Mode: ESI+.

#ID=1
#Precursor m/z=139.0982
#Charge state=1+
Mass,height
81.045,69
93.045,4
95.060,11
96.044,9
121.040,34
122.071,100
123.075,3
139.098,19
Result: Fragments: 122.071 C6H8N3+, 95.060 C5H7N2+, 81.045 C4H5N2+. Composition C6H11N4+; not identified further. Likely class: Diazines. Possibly formed in the source. Confidence 1.00. tR 0.2 min.

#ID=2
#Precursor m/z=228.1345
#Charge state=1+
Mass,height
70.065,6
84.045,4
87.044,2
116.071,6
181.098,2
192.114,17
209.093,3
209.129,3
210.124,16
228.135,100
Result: Main product ions: 210.124 C10H16N3O2+, 192.114 C10H14N3O+, 70.065 C4H8N+. Composition C10H18N3O3+; not identified further. Confidence 0.91. tR 0.6 min.
Ranked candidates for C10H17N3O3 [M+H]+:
CC(O)CNC(Cc1cncn1C)C(=O)O: 0.17
CC(CO)NC(Cc1cncn1C)C(=O)O: 0.08
not listed: 0.75

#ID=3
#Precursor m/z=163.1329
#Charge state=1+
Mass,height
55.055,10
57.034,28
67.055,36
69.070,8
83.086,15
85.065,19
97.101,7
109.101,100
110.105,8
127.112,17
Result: Main product ions: 127.112 C8H15O+, 109.101 C8H13+, 85.065 C5H9O+, 83.086 C6H11+, 67.055 C5H7+, 57.034 C3H5O+. Likely formula C8H18O3 ([M+H]+, ion C8H19O3+). Confidence 0.97. tR 0.7 min.

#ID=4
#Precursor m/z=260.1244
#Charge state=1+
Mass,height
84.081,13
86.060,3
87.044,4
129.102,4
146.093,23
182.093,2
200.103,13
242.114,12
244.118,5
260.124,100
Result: Composition C10H18N3O5+; not identified further. Confidence 0.98. tR 0.3 min.

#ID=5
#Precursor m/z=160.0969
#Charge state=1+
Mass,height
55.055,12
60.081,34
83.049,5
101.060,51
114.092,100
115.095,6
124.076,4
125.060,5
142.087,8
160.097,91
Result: The precursor loses CH2O2 (formic acid (or H2O + CO)) to 114.092. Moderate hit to C2:0 N-Acyl 5-aminovaleric acid, CC(=O)NCCCCC(=O)O; C7H13NO3 as [M+H]+. The formula is firmer than the structure. tR 0.3 min.

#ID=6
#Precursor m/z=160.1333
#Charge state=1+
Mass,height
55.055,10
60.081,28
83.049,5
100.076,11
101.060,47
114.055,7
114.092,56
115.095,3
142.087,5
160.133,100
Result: Peaks explained: 114.092 C6H12NO+, 101.060 C5H9O2+. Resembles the [M]+ spectrum of Choline (C[N+](C)(C)CCO, m/z 104.1070); the precursor differs by +C3H4O. That gives C8H18NO2+. The scaffold is a hypothesis. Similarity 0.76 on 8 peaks. tR 0.3 min.

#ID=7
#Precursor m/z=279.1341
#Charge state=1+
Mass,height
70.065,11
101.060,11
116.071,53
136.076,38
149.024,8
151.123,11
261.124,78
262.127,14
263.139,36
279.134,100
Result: Assigned ions: 261.124 C14H17N2O3+, 136.076 C8H10NO+, 116.071 C5H10NO2+, 70.065 C4H8N+. Composition C14H19N2O4+; not identified further. Likely class: Carboxylic acids and derivatives. Confidence 1.00. tR 0.8 min.

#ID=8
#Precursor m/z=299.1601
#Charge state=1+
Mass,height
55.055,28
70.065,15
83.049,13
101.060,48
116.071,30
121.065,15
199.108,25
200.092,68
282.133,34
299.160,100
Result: Peaks explained: 282.133 C14H20NO5+, 200.092 C9H14NO4+, 116.071 C5H10NO2+, 101.060 C5H9O2+. Best formula C14H22N2O5 as [M+H]+; not identified further. tR 0.3 min.

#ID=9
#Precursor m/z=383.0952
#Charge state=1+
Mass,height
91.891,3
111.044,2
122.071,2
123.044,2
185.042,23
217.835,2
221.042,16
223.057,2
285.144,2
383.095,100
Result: Assigned ions: 223.057 C9H12NaO5+, 221.042 C9H10NaO5+, 185.042 C6H10NaO5+, 111.044 C6H7O2+. Likely formula C15H20O10 ([M+Na]+, ion C15H20NaO10+). Confidence 0.90. tR 1.0 min.

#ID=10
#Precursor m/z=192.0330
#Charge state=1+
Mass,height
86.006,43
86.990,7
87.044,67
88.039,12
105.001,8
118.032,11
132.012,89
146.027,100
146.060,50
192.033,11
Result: Fragments: 146.027 C5H8NO2S+, 132.012 C4H6NO2S+, 87.044 C4H7O2+, 86.006 C3H4NS+. Composition C6H10NO4S+; not identified further. Confidence 1.00. tR 0.7 min.

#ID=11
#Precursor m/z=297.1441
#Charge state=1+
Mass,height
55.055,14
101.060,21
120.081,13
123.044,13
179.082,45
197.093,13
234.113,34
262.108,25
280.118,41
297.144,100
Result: Assigned ions: 280.118 C14H18NO5+, 262.108 C14H16NO4+, 234.113 C13H16NO3+, 179.082 C9H11N2O2+. The ion is best explained as C14H21N2O5+. tR 0.6 min.

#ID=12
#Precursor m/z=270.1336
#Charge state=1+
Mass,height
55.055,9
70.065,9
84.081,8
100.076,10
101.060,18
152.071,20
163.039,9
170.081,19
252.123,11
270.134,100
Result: Composition C13H20NO5+; not identified further. This ion alone may not settle the call. Confidence 0.95. tR 0.4 min.

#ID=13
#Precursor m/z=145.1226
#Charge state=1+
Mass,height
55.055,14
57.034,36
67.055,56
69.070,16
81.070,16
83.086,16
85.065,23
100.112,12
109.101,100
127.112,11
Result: Fragment formulas: 109.101 C8H13+, 67.055 C5H7+, 57.034 C3H5O+. Likely formula C8H16O2 ([M+H]+, ion C8H17O2+). Confidence 0.84. tR 0.7 min.

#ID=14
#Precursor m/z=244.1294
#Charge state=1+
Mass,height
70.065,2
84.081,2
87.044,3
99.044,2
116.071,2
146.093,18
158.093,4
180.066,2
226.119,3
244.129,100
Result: Peaks explained: 226.119 C10H16N3O3+, 158.093 C6H12N3O2+, 146.093 C5H12N3O2+. Likely formula C10H17N3O4 ([M+H]+, ion C10H18N3O4+). Confidence 0.84. tR 0.5 min.

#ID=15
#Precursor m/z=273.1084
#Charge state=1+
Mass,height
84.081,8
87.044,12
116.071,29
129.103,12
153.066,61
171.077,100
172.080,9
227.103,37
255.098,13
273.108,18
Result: Fragments: 171.077 C7H11N2O3+, 153.066 C7H9N2O2+. Likely formula C11H16N2O6 ([M+H]+, ion C11H17N2O6+). Confidence 0.84. tR 0.7 min.

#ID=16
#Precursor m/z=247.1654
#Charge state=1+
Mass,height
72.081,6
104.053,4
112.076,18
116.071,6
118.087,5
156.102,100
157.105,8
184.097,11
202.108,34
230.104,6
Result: Composition C11H23N2O4+; not identified further. Likely class: Carboxylic acids and derivatives. Confidence 0.98. tR 0.9 min.

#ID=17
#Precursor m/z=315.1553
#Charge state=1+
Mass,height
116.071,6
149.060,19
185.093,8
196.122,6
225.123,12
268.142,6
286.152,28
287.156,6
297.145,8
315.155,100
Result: Tentative composition C14H23N2O6+. Confidence 0.81. tR 0.8 min.

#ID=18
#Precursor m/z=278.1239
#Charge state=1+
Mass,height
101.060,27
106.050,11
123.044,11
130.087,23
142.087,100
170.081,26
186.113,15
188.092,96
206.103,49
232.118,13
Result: Peaks explained: 206.103 C8H16NO5+, 188.092 C8H14NO4+, 142.087 C7H12NO2+. Likely formula C11H19NO7 ([M+H]+, ion C11H20NO7+). Likely class: Carboxylic acids and derivatives. Confidence 0.97. tR 0.6 min.

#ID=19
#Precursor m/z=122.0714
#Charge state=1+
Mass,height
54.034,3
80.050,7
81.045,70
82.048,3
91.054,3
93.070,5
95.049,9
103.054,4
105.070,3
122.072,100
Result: Fragments: 81.045 C4H5N2+, 80.050 C5H6N+, 54.034 C3H4N+. Composition C6H8N3+; not identified further. Possibly formed in the source. Confidence 1.00. tR 0.4 min.

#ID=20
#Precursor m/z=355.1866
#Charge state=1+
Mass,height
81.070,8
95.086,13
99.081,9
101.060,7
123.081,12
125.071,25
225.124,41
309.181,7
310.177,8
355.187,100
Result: Peaks explained: 225.124 C11H17N2O3+, 125.071 C6H9N2O+, 123.081 C8H11O+, 99.081 C6H11O+, 95.086 C7H11+, 81.070 C6H9+. Likely formula C17H26N2O6 ([M+H]+, ion C17H27N2O6+). Confidence 0.81. tR 1.0 min.

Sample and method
Source: Homo sapiens
Mass spectrometer: Q Exactive
Study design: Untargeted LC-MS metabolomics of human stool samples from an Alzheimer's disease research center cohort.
Material: stool
Project: U19 Stanford ADRC Samples
Accession: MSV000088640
